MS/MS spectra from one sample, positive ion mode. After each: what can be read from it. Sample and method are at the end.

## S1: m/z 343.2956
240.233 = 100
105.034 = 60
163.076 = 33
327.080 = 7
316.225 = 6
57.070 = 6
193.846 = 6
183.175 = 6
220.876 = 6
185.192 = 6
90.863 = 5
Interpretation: Ion formula C19H39N2O3+; adduct and structure open. Estimated probability 1.00. Retention time: 19.7 min. Collision energy 35.
Peak formulas, by exact mass: 57.070: C4H9+; 105.034: C7H5O+; 163.076: C10H11O2+; 183.175: C12H23O+; 240.233: C15H30NO+

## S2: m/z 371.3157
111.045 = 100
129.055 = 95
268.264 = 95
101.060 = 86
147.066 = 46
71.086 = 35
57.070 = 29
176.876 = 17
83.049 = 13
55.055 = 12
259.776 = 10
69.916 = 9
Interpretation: C22H42O4, seen as [M+H]+. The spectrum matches Di(2-ethylhexyl) adipate, C(CC)(CCCC)COC(=O)CCCCC(=O)OCC(CC)CCCC (MSI level 2). No standard was run, so an isomer is possible. Retention time: 19.7 min. Collision energy 35.
Peak formulas, by exact mass: 55.055: C4H7+; 57.070: C4H9+ (*CCCC); 71.086: C5H11+; 83.049: C5H7O+; 101.060: C5H9O2+; 111.045: C6H7O2+; 129.055: C6H9O3+; 147.066: C6H11O4+

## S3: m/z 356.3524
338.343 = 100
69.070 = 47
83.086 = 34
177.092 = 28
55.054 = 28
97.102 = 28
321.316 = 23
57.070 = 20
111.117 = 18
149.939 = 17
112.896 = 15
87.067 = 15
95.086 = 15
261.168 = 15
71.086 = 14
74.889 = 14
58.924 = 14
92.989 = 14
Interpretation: Ion formula C22H46NO2+; adduct and structure open. Estimated probability 1.00. Retention time: 19.7 min. Collision energy 35.
Peak formulas, by exact mass: 55.054: C4H7+; 57.070: C4H9+; 69.070: C5H9+; 71.086: C5H11+; 83.086: C6H11+; 95.086: C7H11+; 97.102: C7H13+; 111.117: C8H15+; 321.316: C22H41O+ (H2O + NH3 lost); 338.343: C22H44NO+ (H2O lost)

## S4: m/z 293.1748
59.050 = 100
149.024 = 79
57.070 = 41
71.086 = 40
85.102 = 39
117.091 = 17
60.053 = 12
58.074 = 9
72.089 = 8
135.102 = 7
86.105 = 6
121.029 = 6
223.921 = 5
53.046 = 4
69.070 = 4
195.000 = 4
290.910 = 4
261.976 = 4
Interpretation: C17H25O4+; most likely C17H24O4 as [M+H]+. No structure assigned. Estimated probability 0.96. Retention time: 19.7 min. Collision energy 35.
Possible structures for C17H24O4 [M+H]+ (probability): monoisononyl phthalate, CC(C)CCCCCCOC(=O)c1ccccc1C(=O)O 0.14; other 0.86
Peak formulas, by exact mass: 57.070: C4H9+; 59.050: C3H7O+; 69.070: C5H9+; 71.086: C5H11+; 85.102: C6H13+; 117.091: C6H13O2+; 121.029: C7H5O2+; 135.102: C6H15O3+; 149.024: C8H5O3+

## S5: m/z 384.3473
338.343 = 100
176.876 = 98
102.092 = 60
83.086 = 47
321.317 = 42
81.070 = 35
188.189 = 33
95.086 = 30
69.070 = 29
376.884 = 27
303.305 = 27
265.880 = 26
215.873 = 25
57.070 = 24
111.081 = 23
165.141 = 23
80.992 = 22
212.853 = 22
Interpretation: Ion formula C23H46NO3+; adduct and structure open. Estimated probability 0.99. Retention time: 19.7 min. Collision energy 35.
Possible structures for C23H45NO3 [M+H]+ (probability): Serinolamide A, CCCCCCCCCCCCCC=CCCC(=O)N(C)C(CO)COC 0.21; other 0.79
Peak formulas, by exact mass: 57.070: C4H9+; 69.070: C5H9+; 81.070: C6H9+; 83.086: C6H11+; 95.086: C7H11+; 102.092: C5H12NO+; 111.081: C7H11O+; 303.305: C22H39+ (CH7NO3 lost); 321.317: C22H41O+ (CH5NO2 lost); 338.343: C22H44NO+ (CH2O2 lost)

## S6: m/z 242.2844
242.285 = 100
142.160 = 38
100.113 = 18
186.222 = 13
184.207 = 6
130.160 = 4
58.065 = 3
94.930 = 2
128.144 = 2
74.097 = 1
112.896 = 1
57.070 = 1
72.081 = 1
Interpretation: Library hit: Tetrabutylammonium; C16H36N; [M]+; CCCC[N+](CCCC)(CCCC)CCCC. Retention time: 20.3 min. Collision energy 35.
Peak formulas, by exact mass: 74.097: C4H12N+; 100.113: C6H14N+; 128.144: C8H18N+; 130.160: C8H20N+; 142.160: C9H20N+; 184.207: C12H26N+ (C4H10 lost); 186.222: C12H28N+ (C4H8 lost); 242.285: precursor

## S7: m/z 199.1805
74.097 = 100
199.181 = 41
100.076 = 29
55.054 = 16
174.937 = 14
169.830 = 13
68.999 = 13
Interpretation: C11H23N2O+; most likely C11H22N2O as [M+H]+. No structure assigned. Class: Organic carbonic acids and derivatives. Estimated probability 0.92. Retention time: 20.8 min. Collision energy 35.
Possible structures for C11H22N2O [M+H]+ (probability): 3-cyclohexyl-1,1-diethylurea, CCN(CC)C(=O)NC1CCCCC1 0.20; other 0.80
Peak formulas, by exact mass: 55.054: C4H7+; 74.097: C4H12N+; 100.076: C5H10NO+ (C6H13N lost); 199.181: precursor

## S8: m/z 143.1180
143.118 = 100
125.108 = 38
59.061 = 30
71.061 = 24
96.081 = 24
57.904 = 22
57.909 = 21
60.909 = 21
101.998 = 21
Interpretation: Ion formula C7H15N2O+; adduct and structure open. Estimated probability 0.95. Retention time: 20.9 min. Collision energy 35.
Possible structures for C7H14N2O [M+H]+ (probability): 2-(1,2-diazabicyclo[2.2.1]heptan-5-yl)ethanol, OCCC1CN2CC1CN2 0.17; N-methyl-2-oxa-6-azabicyclo[3.2.1]octan-6-amine, CNN1CC2CC1CCO2 0.04; OCC1NCC2CNCC21 0.04; other 0.75
Peak formulas, by exact mass: 59.061: C2H7N2+ (C5H8O lost); 71.061: C3H7N2+ (C4H8O lost); 96.081: C6H10N+ (CH5NO lost); 125.108: C7H13N2+ (H2O lost); 143.118: precursor

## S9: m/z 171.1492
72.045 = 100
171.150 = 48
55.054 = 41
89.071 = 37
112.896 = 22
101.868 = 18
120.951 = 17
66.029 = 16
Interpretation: C9H19N2O+; most likely C9H18N2O as [M+H]+. No structure assigned. Estimated probability 0.93. Retention time: 22.9 min. Collision energy 35.
Possible structures for C9H18N2O [M+H]+ (probability): 3-Cyclohexyl-1,1-dimethylurea, CN(C)C(=O)NC1CCCCC1 0.25; other 0.75
Peak formulas, by exact mass: 55.054: C4H7+; 72.045: C3H6NO+ (C6H13N lost); 89.071: C3H9N2O+ (C6H10 lost); 171.150: precursor

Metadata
Source: Vibrio cholerae
Acquired on: Thermo Fusion Orbitrap
Run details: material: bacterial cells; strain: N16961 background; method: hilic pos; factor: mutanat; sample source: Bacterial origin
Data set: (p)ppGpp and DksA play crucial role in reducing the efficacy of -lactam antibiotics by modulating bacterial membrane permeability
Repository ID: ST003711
